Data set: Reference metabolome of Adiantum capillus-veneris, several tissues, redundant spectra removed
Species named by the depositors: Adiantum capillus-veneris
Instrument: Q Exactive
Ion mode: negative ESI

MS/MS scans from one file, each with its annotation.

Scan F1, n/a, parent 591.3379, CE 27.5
59.014 [100.0] C2H3O2-
61.988 [15.2]
71.014 [26.7] C3H3O2-
73.029 [9.9] C3H5O2-
83.014 [6.3] C4H3O2-
85.030 [12.3] C4H5O2-
87.009 [4.0] C3H3O3-
88.988 [13.3] C2HO4-
89.024 [12.7] C3H5O3-
91.055 [3.6]
101.024 [14.0] C4H5O3-
107.050 [3.7]
113.025 [16.4] C5H5O3-
125.024 [3.5]
125.097 [4.2] C8H13O-
135.045 [6.3] C8H7O2-
143.035 [3.8]
161.046 [6.9] C6H9O5-
185.097 [3.7]
355.190 [4.1]
487.328 [38.0] C26H47O8-
505.337 [14.2]
ID: The ion is C29H51O12-. (p = 0.95)

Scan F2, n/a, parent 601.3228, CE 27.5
59.014 [100.0] C2H3O2-
71.014 [8.7] C3H3O2-
73.030 [3.0]
85.029 [3.3]
89.025 [3.8]
101.024 [4.9] C4H5O3-
113.024 [5.7] C5H5O3-
115.004 [3.4]
133.014 [6.0] C4H5O5-
135.045 [2.1]
137.025 [2.1]
481.280 [23.7] C26H41O8-
499.292 [9.0] C26H43O9-
541.301 [5.7]
ID: The ion is C30H49O12-. (p = 0.99)

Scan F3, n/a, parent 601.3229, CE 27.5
59.014 [100.0] C2H3O2-
71.014 [10.4] C3H3O2-
73.030 [2.2]
85.029 [4.9] C4H5O2-
89.024 [4.0] C3H5O3-
96.960 [5.1]
101.024 [4.5] C4H5O3-
113.024 [5.6] C5H5O3-
115.004 [3.6]
119.036 [3.2]
133.014 [4.1] C4H5O5-
161.046 [2.0]
481.281 [27.7] C26H41O8-
482.287 [2.4]
499.290 [7.0]
541.305 [2.4]
ID: The ion is C30H49O12-. (p = 0.99)

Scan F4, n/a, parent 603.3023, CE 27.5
59.014 [100.0] C2H3O2-
60.017 [2.8]
71.014 [18.6] C3H3O2-
73.030 [3.4]
83.014 [3.9]
85.030 [6.6] C4H5O2-
89.024 [5.5] C3H5O3-
101.024 [6.3] C4H5O3-
113.024 [10.0] C5H5O3-
115.004 [2.7]
133.014 [3.9]
133.030 [3.7]
135.045 [4.0] C8H7O2-
181.051 [3.7]
337.110 [3.9]
349.866 [2.5]
463.271 [3.2]
481.283 [23.0] C26H41O8-
483.294 [12.7]
499.292 [6.4] C26H43O9-
501.304 [3.1]
541.301 [3.3]
ID: The ion is C29H47O13-. (p = 0.94)

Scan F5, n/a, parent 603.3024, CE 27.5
57.034 [8.8] C3H5O-
59.014 [9.1] C2H3O2-
71.014 [4.0] C3H3O2-
73.029 [2.9]
83.014 [3.3]
127.113 [24.5] C8H15O-
139.113 [8.4] C9H15O-
155.108 [4.7] C9H15O2-
171.139 [28.7] C10H19O2-
193.828 [3.1]
200.142 [4.8]
229.181 [7.1] C13H25O3-
311.260 [25.7] C19H35O3-
355.249 [100.0] C20H35O5-
356.252 [7.8]
379.249 [9.8] C22H35O5-
380.461 [2.7]
ID: Best ion formula, uncertain: C29H47O13-. (p = 0.79)
